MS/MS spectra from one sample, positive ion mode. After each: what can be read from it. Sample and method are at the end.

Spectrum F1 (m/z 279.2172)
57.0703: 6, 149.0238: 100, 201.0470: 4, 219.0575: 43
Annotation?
No annotation. tR 878 s.

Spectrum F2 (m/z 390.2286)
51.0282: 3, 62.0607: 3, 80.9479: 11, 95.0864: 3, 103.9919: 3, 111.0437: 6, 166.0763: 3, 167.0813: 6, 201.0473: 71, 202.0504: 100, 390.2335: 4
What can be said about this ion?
Not annotated. tR 878 s.

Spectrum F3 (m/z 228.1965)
57.0701: 17 "C4H9+", 58.0655: 100, 67.0543: 23 "C5H7+", 69.0701: 22 "C5H9+", 81.0701: 42 "C6H9+", 83.0857: 31 "C6H11+", 88.0759: 29, 95.0859: 80 "C7H11+", 97.1013: 20 "C7H13+", 102.0920: 21, 109.1014: 46 "C8H13+", 118.0866: 17, 119.0856: 20 "C9H11+", 123.1170: 18 "C9H15+", 133.1022: 17 "C10H13+ (C3H13NO2 lost)", 147.1172: 18 "C11H15+ (C2H11NO2 lost)", 149.0602: 43, 175.1488: 26 "C13H19+ (2 H2O + NH3 lost)", 178.1233: 12, 193.1589: 14 "C13H21O+ (H2O + NH3 lost)", 196.1345: 19, 196.1704: 25 "C12H22NO+ (CH4O lost)"
Identity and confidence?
Composition C13H26NO2+; not identified further. Confidence 1.00. tR 880 s.

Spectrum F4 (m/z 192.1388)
58.0655: 16 "C3H8N+", 59.0495: 7 "C3H7O+", 66.0718: 4, 83.9601: 5, 84.0810: 7 "C5H10N+", 88.0755: 6 "C4H10NO+", 89.9813: 5, 96.9956: 4, 97.9952: 6, 105.0703: 10 "C8H9+ (C4H9NO lost)", 119.0494: 16 "C8H7O+ (C4H11N lost)", 128.0532: 40, 132.0173: 5, 133.0651: 63 "C9H9O+ (C3H9N lost)", 146.1052: 6, 160.0260: 5, 160.0510: 22, 163.8905: 5, 174.1012: 6, 174.1284: 8 "C12H16N+ (H2O lost)", 178.0600: 17, 192.1388: 100 "C12H18NO+ (precursor)"
Identity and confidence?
Composition C12H18NO+; not identified further. Confidence 0.97. tR 881 s.

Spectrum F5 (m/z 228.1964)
55.0546: 12 "C4H7+", 58.0656: 11 "C3H8N+", 67.0545: 31 "C5H7+", 69.0702: 17 "C5H9+", 81.0702: 39 "C6H9+", 83.0858: 39 "C6H11+", 93.0702: 12 "C7H9+", 95.0858: 100 "C7H11+", 97.0653: 7 "C6H9O+", 97.1015: 22 "C7H13+", 107.0858: 7 "C8H11+", 109.1016: 57 "C8H13+", 111.0806: 6 "C7H11O+", 119.0860: 13 "C9H11+", 121.1018: 6 "C9H13+", 123.1171: 8 "C9H15+", 133.1016: 16 "C10H13+ (C3H13NO2 lost)", 147.1169: 9 "C11H15+ (C2H11NO2 lost)", 149.0606: 6, 151.1487: 6 "C11H19+ (C2H7NO2 lost)", 175.1486: 29 "C13H19+ (2 H2O + NH3 lost)", 193.1592: 7 "C13H21O+ (H2O + NH3 lost)"
What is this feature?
Composition C13H26NO2+; not identified further. Class: Fatty Acyls. Confidence 1.00. tR 884 s.

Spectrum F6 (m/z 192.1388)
58.0655: 18 "C3H8N+", 59.0495: 6 "C3H7O+", 81.0470: 3, 84.0810: 7 "C5H10N+", 91.0542: 5 "C7H7+", 105.0702: 12 "C8H9+ (C4H9NO lost)", 119.0494: 19 "C8H7O+ (C4H11N lost)", 128.0532: 35, 133.0651: 54 "C9H9O+ (C3H9N lost)", 136.8338: 4, 141.1440: 4, 160.0251: 9, 160.0498: 22, 160.0764: 6, 174.1005: 9, 174.1274: 5 "C12H16N+ (H2O lost)", 177.0575: 4, 178.0600: 18, 189.0309: 4, 192.1385: 100 "C12H18NO+ (precursor)"
Annotation?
Composition C12H18NO+; not identified further. Confidence 0.97. tR 885 s.

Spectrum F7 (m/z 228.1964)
55.0546: 12 "C4H7+", 58.0655: 8 "C3H8N+", 67.0545: 29 "C5H7+", 69.0701: 21 "C5H9+", 81.0702: 41 "C6H9+", 83.0858: 37 "C6H11+", 85.0649: 6 "C5H9O+", 91.0545: 6 "C7H7+", 93.0703: 11 "C7H9+", 95.0859: 100 "C7H11+", 97.1015: 24 "C7H13+", 107.0860: 7 "C8H11+", 109.1016: 62 "C8H13+", 111.0807: 8 "C7H11O+", 119.0859: 15 "C9H11+", 123.1172: 11 "C9H15+", 133.1015: 19 "C10H13+ (C3H13NO2 lost)", 137.0964: 6, 147.1172: 8 "C11H15+ (C2H11NO2 lost)", 175.1487: 31 "C13H19+ (2 H2O + NH3 lost)", 193.1592: 6 "C13H21O+ (H2O + NH3 lost)", 196.1340: 6
Identity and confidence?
Composition C13H26NO2+; not identified further. Class: Fatty Acyls. Confidence 1.00. tR 887 s.

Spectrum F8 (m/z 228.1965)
55.0546: 13 "C4H7+", 58.0656: 20 "C3H8N+", 67.0545: 26 "C5H7+", 69.0702: 20 "C5H9+", 81.0702: 43 "C6H9+", 83.0858: 43 "C6H11+", 93.0703: 13 "C7H9+", 95.0859: 100 "C7H11+", 97.1015: 23 "C7H13+", 105.0701: 9 "C8H9+", 107.0857: 8 "C8H11+", 109.1016: 62 "C8H13+", 119.0861: 14 "C9H11+", 123.1177: 9 "C9H15+", 133.1017: 17 "C10H13+ (C3H13NO2 lost)", 137.0967: 7, 140.0710: 8, 147.1176: 7 "C11H15+ (C2H11NO2 lost)", 149.0602: 8, 151.1487: 8 "C11H19+ (C2H7NO2 lost)", 175.1486: 34 "C13H19+ (2 H2O + NH3 lost)", 196.1339: 45
Annotation?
Composition C13H26NO2+; not identified further. Confidence 1.00. tR 891 s.
Chance of each structure for C13H25NO2 [M+H]+: 0.16 13-aminotridec-8-enoic acid, NCCCCC=CCCCCCCC(=O)O; 0.84 not listed

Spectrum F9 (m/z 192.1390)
56.0499: 1, 57.0703: 6 "C4H9+", 58.0654: 2 "C3H8N+", 83.9600: 1, 84.0809: 2 "C5H10N+", 96.9958: 1, 98.0962: 1, 105.0699: 2 "C8H9+ (C4H9NO lost)", 108.0811: 27 "C7H10N+ (C5H8O lost)", 119.0493: 3 "C8H7O+ (C4H11N lost)", 128.0532: 7, 132.0814: 1, 133.0653: 11 "C9H9O+ (C3H9N lost)", 139.1665: 1, 147.1177: 1, 160.0254: 1, 160.0495: 4, 174.1279: 1, 178.0603: 5, 192.1388: 100 "C12H18NO+ (precursor)"
Best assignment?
C12H18NO+; most likely C12H17NO as [M+H]+. No structure assigned. Confidence 0.87. tR 891 s.

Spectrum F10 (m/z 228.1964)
55.0546: 14 "C4H7+", 58.0655: 20 "C3H8N+", 67.0546: 29 "C5H7+", 69.0701: 24 "C5H9+", 81.0702: 38 "C6H9+", 83.0859: 40 "C6H11+", 86.0967: 24 "C5H12N+", 87.1001: 13, 88.0760: 8 "C4H10NO+", 93.0702: 13 "C7H9+", 95.0859: 100 "C7H11+", 97.1015: 21 "C7H13+", 107.0859: 10 "C8H11+", 109.1016: 65 "C8H13+", 119.0859: 11 "C9H11+", 123.1173: 10 "C9H15+", 128.0536: 8, 133.1018: 14 "C10H13+ (C3H13NO2 lost)", 147.1171: 10 "C11H15+ (C2H11NO2 lost)", 149.0599: 12, 175.1486: 24 "C13H19+ (2 H2O + NH3 lost)", 196.1339: 23
Which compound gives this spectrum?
Composition C13H26NO2+; not identified further. Class: Fatty Acyls. Confidence 1.00. tR 895 s.

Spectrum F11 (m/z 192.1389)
58.0654: 5 "C3H8N+", 59.0494: 1 "C3H7O+", 81.0699: 1 "C6H9+", 83.9600: 3, 84.0808: 3 "C5H10N+", 91.0544: 2 "C7H7+", 94.0656: 3 "C6H8N+ (C6H10O lost)", 97.9953: 2, 105.0700: 6 "C8H9+ (C4H9NO lost)", 108.0810: 5 "C7H10N+ (C5H8O lost)", 111.0111: 2, 119.0495: 4 "C8H7O+ (C4H11N lost)", 120.0815: 1 "C8H10N+ (C4H8O lost)", 128.0533: 14, 131.0620: 1, 133.0652: 19 "C9H9O+ (C3H9N lost)", 146.1051: 3, 160.0254: 4, 160.0497: 5, 174.1267: 2, 178.0606: 9, 192.1389: 100 "C12H18NO+ (precursor)"
What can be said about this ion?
Composition C12H18NO+; not identified further. Confidence 0.97. tR 895 s.

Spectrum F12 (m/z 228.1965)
55.0546: 15 "C4H7+", 58.0655: 41, 67.0545: 35 "C5H7+", 69.0701: 27 "C5H9+", 81.0701: 43 "C6H9+", 83.0857: 36 "C6H11+", 86.0969: 19, 88.0759: 12, 91.0545: 14 "C7H7+", 92.0578: 12, 93.0702: 12 "C7H9+", 95.0858: 100 "C7H11+", 97.1015: 24 "C7H13+", 102.0916: 11, 109.1016: 68 "C8H13+", 119.0860: 18 "C9H11+", 121.1013: 10 "C9H13+", 133.1018: 17 "C10H13+ (C3H13NO2 lost)", 149.0601: 17, 159.0688: 20, 175.1486: 33 "C13H19+ (2 H2O + NH3 lost)", 196.1339: 25
Best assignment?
Composition C13H26NO2+; not identified further. Confidence 1.00. tR 899 s.

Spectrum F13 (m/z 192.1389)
58.0655: 11 "C3H8N+", 70.0653: 4 "C4H8N+", 82.9258: 3, 84.0811: 6 "C5H10N+", 94.0655: 5 "C6H8N+ (C6H10O lost)", 96.9954: 5, 97.9953: 3, 105.0702: 13 "C8H9+ (C4H9NO lost)", 119.0496: 9 "C8H7O+ (C4H11N lost)", 128.0533: 30, 131.0820: 4, 132.0805: 6 "C9H10N+ (C3H8O lost)", 133.0652: 44 "C9H9O+ (C3H9N lost)", 146.1039: 4, 147.0455: 5, 160.0257: 10, 160.0495: 13, 174.1276: 6 "C12H16N+ (H2O lost)", 178.0609: 16, 192.1386: 100 "C12H18NO+ (precursor)"
Which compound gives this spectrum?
Composition C12H18NO+; not identified further. Confidence 0.97. tR 899 s.

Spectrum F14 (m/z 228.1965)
55.0547: 18 "C4H7+", 58.0655: 48, 67.0545: 40 "C5H7+", 69.0701: 26 "C5H9+", 71.0494: 14 "C4H7O+", 81.0700: 38 "C6H9+", 83.0857: 48 "C6H11+", 88.0760: 26, 91.0545: 24 "C7H7+", 92.0580: 21, 93.0701: 13 "C7H9+", 95.0859: 100 "C7H11+", 97.1016: 23 "C7H13+", 102.0921: 13, 109.1016: 69 "C8H13+", 118.0869: 15, 119.0858: 15 "C9H11+", 133.1018: 19 "C10H13+ (C3H13NO2 lost)", 149.0596: 27, 175.1485: 32 "C13H19+ (2 H2O + NH3 lost)", 196.1341: 22, 228.1971: 19 "C13H26NO2+ (precursor)"
Identity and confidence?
Composition C13H26NO2+; not identified further. Confidence 1.00. tR 903 s.

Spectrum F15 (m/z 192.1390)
58.0655: 13 "C3H8N+", 69.0703: 4 "C5H9+", 84.0813: 6 "C5H10N+", 96.9958: 5, 105.0704: 10 "C8H9+ (C4H9NO lost)", 119.0494: 10 "C8H7O+ (C4H11N lost)", 128.0533: 32, 132.0812: 5 "C9H10N+ (C3H8O lost)", 133.0653: 46 "C9H9O+ (C3H9N lost)", 136.0765: 5 "C8H10NO+ (C4H8 lost)", 150.0923: 5 "C9H12NO+ (C3H6 lost)", 160.0259: 6, 160.0492: 15, 160.0760: 7, 167.9553: 4, 174.0557: 4, 177.0576: 4, 178.0607: 17, 192.1392: 100 "C12H18NO+ (precursor)"
Annotation?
Composition C12H18NO+; not identified further. Confidence 0.97. tR 903 s.

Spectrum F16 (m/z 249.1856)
59.0495: 10 "C3H7O+", 69.0702: 5 "C5H9+", 83.0607: 36, 96.0685: 32, 119.0859: 6 "C9H11+", 121.0652: 7 "C8H9O+", 123.0920: 12, 133.1019: 8 "C10H13+", 140.0952: 6, 147.1175: 8 "C11H15+", 149.0604: 7 "C9H9O2+", 161.0966: 44 "C11H13O+ (C5H12O lost)", 171.1174: 4 "C13H15+ (C3H10O2 lost)", 173.1331: 8 "C13H17+ (C3H8O2 lost)", 175.1123: 9 "C12H15O+ (C4H10O lost)", 189.1280: 9 "C13H17O+ (C3H8O lost)", 189.1644: 13 "C14H21+ (C2H4O2 lost)", 191.1437: 13 "C13H19O+ (C3H6O lost)", 205.1594: 4 "C14H21O+ (C2H4O lost)", 213.1643: 8 "C16H21+ (2 H2O lost)", 231.1750: 100 "C16H23O+ (H2O lost)", 249.1846: 31 "C16H25O2+ (precursor)"
Best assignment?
Composition C16H25O2+; not identified further. Confidence 1.00. tR 903 s.

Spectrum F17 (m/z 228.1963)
55.0546: 20 "C4H7+", 58.0655: 56, 67.0545: 42 "C5H7+", 69.0703: 27 "C5H9+", 71.0494: 12 "C4H7O+", 79.0545: 14 "C6H7+", 81.0702: 44 "C6H9+", 83.0858: 33 "C6H11+", 86.0968: 14, 88.0760: 21, 95.0859: 100 "C7H11+", 97.1017: 31 "C7H13+", 102.0918: 12, 109.1017: 77 "C8H13+", 118.0868: 14, 119.0859: 19 "C9H11+", 133.1015: 18 "C10H13+ (C3H13NO2 lost)", 149.0604: 27, 175.1482: 35 "C13H19+ (2 H2O + NH3 lost)", 196.1343: 40, 196.1710: 19 "C12H22NO+ (CH4O lost)", 228.1972: 14 "C13H26NO2+ (precursor)"
Which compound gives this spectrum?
Composition C13H26NO2+; not identified further. Confidence 1.00. tR 906 s.

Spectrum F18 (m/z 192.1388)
58.0654: 7 "C3H8N+", 77.0778: 2, 83.9598: 3, 84.0809: 7 "C5H10N+", 96.9954: 3, 105.0700: 6 "C8H9+ (C4H9NO lost)", 105.1124: 2, 108.0809: 3 "C7H10N+ (C5H8O lost)", 119.0494: 6 "C8H7O+ (C4H11N lost)", 127.8823: 2, 128.0532: 16, 131.0160: 3, 132.0160: 3, 132.0811: 3 "C9H10N+ (C3H8O lost)", 133.0653: 32 "C9H9O+ (C3H9N lost)", 136.0760: 3 "C8H10NO+ (C4H8 lost)", 136.1126: 26 "C9H14N+ (C3H4O lost)", 160.0248: 5, 160.0494: 9, 160.0774: 3, 178.0599: 10, 192.1386: 100 "C12H18NO+ (precursor)"
Best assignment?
Composition C12H18NO+; not identified further. Confidence 0.97. tR 906 s.

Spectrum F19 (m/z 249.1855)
59.0495: 9 "C3H7O+", 69.0701: 4 "C5H9+", 119.0859: 5 "C9H11+", 131.0858: 2, 133.1016: 8 "C10H13+", 147.1172: 9 "C11H15+", 157.1015: 2, 161.0965: 46 "C11H13O+ (C5H12O lost)", 171.1172: 3, 173.1330: 6 "C13H17+ (C3H8O2 lost)", 175.1122: 8 "C12H15O+ (C4H10O lost)", 185.1331: 3, 187.1487: 4 "C14H19+ (C2H6O2 lost)", 189.1280: 8 "C13H17O+ (C3H8O lost)", 189.1642: 10 "C14H21+ (C2H4O2 lost)", 191.1436: 12 "C13H19O+ (C3H6O lost)", 205.1594: 4, 207.1386: 3, 213.1644: 9 "C16H21+ (2 H2O lost)", 231.1749: 100 "C16H23O+ (H2O lost)", 249.1854: 23 "C16H25O2+ (precursor)"
Annotation?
C16H25O2+; most likely C16H24O2 as [M+H]+. No structure assigned. Confidence 0.96. tR 907 s.
Chance of each structure for C16H24O2 [M+H]+: 0.13 CC1=C2CC3CC(CO)C(C)C2(CC1=O)C3(C)C; 0.08 CCCC1CCC2=C(CCC3(C)C2=CCC3O)O1; 0.04 CC1(C)CCCC2(C)C1=CC(=O)C1(C)OCCC21; 0.75 not listed

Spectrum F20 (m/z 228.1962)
55.0545: 13 "C4H7+", 58.0655: 69, 67.0544: 37 "C5H7+", 69.0700: 15 "C5H9+", 71.0493: 14 "C4H7O+", 81.0702: 44 "C6H9+", 83.0857: 33 "C6H11+", 88.0759: 25, 93.0703: 17 "C7H9+", 95.0859: 100 "C7H11+", 97.1014: 29 "C7H13+", 109.1015: 63 "C8H13+", 119.0859: 18 "C9H11+", 123.1176: 15 "C9H15+", 133.1017: 15 "C10H13+ (C3H13NO2 lost)", 147.1176: 15 "C11H15+ (C2H11NO2 lost)", 149.0602: 35, 175.1490: 33 "C13H19+ (2 H2O + NH3 lost)", 196.0968: 14, 196.1342: 27, 196.1698: 18 "C12H22NO+ (CH4O lost)", 228.1972: 14 "C13H26NO2+ (precursor)"
Best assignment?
Composition C13H26NO2+; not identified further. Confidence 1.00. tR 910 s.

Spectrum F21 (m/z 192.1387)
56.0497: 3 "C3H6N+", 58.0655: 11 "C3H8N+", 77.9500: 4, 84.0810: 8 "C5H10N+", 94.0659: 5 "C6H8N+ (C6H10O lost)", 96.9957: 7, 105.0703: 7 "C8H9+ (C4H9NO lost)", 119.0495: 10 "C8H7O+ (C4H11N lost)", 128.0536: 32, 132.0815: 5 "C9H10N+ (C3H8O lost)", 133.0653: 52 "C9H9O+ (C3H9N lost)", 136.1125: 6 "C9H14N+ (C3H4O lost)", 146.9619: 4, 159.0485: 4, 160.0258: 8, 160.0498: 15, 160.2033: 4, 178.0604: 20, 192.1385: 100 "C12H18NO+ (precursor)"
Which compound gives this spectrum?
Composition C12H18NO+; not identified further. Confidence 0.97. tR 910 s.

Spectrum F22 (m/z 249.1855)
59.0495: 13 "C3H7O+", 69.0701: 6 "C5H9+", 83.0606: 6, 96.0684: 7, 119.0859: 10 "C9H11+", 121.1016: 5 "C9H13+", 133.1015: 15 "C10H13+", 147.1172: 13 "C11H15+", 161.0965: 43 "C11H13O+ (C5H12O lost)", 163.1484: 5 "C12H19+ (C4H6O2 lost)", 173.1330: 9 "C13H17+ (C3H8O2 lost)", 175.1122: 9 "C12H15O+ (C4H10O lost)", 187.1486: 6 "C14H19+ (C2H6O2 lost)", 189.1281: 10 "C13H17O+ (C3H8O lost)", 189.1643: 19 "C14H21+ (C2H4O2 lost)", 191.1436: 29 "C13H19O+ (C3H6O lost)", 203.1801: 6 "C15H23+ (CH2O2 lost)", 205.1593: 7 "C14H21O+ (C2H4O lost)", 207.1748: 8 "C14H23O+ (C2H2O lost)", 213.1643: 11 "C16H21+ (2 H2O lost)", 231.1749: 100 "C16H23O+ (H2O lost)", 249.1854: 51 "C16H25O2+ (precursor)"
What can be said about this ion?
C16H25O2+; most likely C16H24O2 as [M+H]+. No structure assigned. Confidence 0.78. tR 910 s.

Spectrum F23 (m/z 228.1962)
57.0702: 14 "C4H9+", 58.0655: 61, 67.0544: 28 "C5H7+", 69.0701: 24 "C5H9+", 71.0493: 20 "C4H7O+", 81.0701: 47 "C6H9+", 83.0857: 44 "C6H11+", 86.0968: 10, 88.0760: 29, 93.0700: 14 "C7H9+", 95.0859: 100 "C7H11+", 97.1013: 21 "C7H13+", 102.0916: 9, 109.1016: 45 "C8H13+", 126.0558: 14, 133.1016: 10 "C10H13+ (C3H13NO2 lost)", 149.0604: 31, 175.1489: 35 "C13H19+ (2 H2O + NH3 lost)", 196.0972: 9, 196.1339: 12, 196.1707: 15 "C12H22NO+ (CH4O lost)", 228.1968: 15 "C13H26NO2+ (precursor)"
Identity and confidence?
Composition C13H26NO2+; not identified further. Confidence 1.00. tR 913 s.

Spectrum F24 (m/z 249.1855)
59.0495: 18 "C3H7O+", 83.0606: 42, 95.0859: 11 "C7H11+", 96.0685: 44, 119.0859: 22 "C9H11+", 121.1014: 9 "C9H13+", 123.0920: 12, 133.1017: 22 "C10H13+", 147.1172: 20 "C11H15+", 149.0599: 11 "C9H9O2+", 161.0965: 46 "C11H13O+ (C5H12O lost)", 173.1331: 15 "C13H17+ (C3H8O2 lost)", 175.1120: 11 "C12H15O+ (C4H10O lost)", 187.1489: 8 "C14H19+ (C2H6O2 lost)", 189.1281: 11 "C13H17O+ (C3H8O lost)", 189.1643: 46 "C14H21+ (C2H4O2 lost)", 191.1438: 28 "C13H19O+ (C3H6O lost)", 203.1802: 8 "C15H23+ (CH2O2 lost)", 207.1750: 38 "C14H23O+ (C2H2O lost)", 213.1641: 11 "C16H21+ (2 H2O lost)", 231.1749: 100 "C16H23O+ (H2O lost)", 249.1850: 73 "C16H25O2+ (precursor)"
Identity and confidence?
Composition C16H25O2+; not identified further. Confidence 1.00. tR 913 s.

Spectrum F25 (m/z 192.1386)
58.0654: 16 "C3H8N+", 63.9141: 4, 69.0698: 4 "C5H9+", 84.0810: 12 "C5H10N+", 105.0702: 11 "C8H9+ (C4H9NO lost)", 119.0494: 9 "C8H7O+ (C4H11N lost)", 128.0533: 40, 132.0813: 6 "C9H10N+ (C3H8O lost)", 133.0653: 58 "C9H9O+ (C3H9N lost)", 160.0495: 20, 178.0606: 29, 184.8182: 5, 192.1385: 100 "C12H18NO+ (precursor)"
Best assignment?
Composition C12H18NO+; not identified further. Confidence 0.97. tR 914 s.

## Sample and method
Acquired on: Q Exactive
Preparation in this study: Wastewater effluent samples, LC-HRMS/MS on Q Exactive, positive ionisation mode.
Method: positive mode LC-MS/MS Q Exactive
Material: wastewater effluent
Study: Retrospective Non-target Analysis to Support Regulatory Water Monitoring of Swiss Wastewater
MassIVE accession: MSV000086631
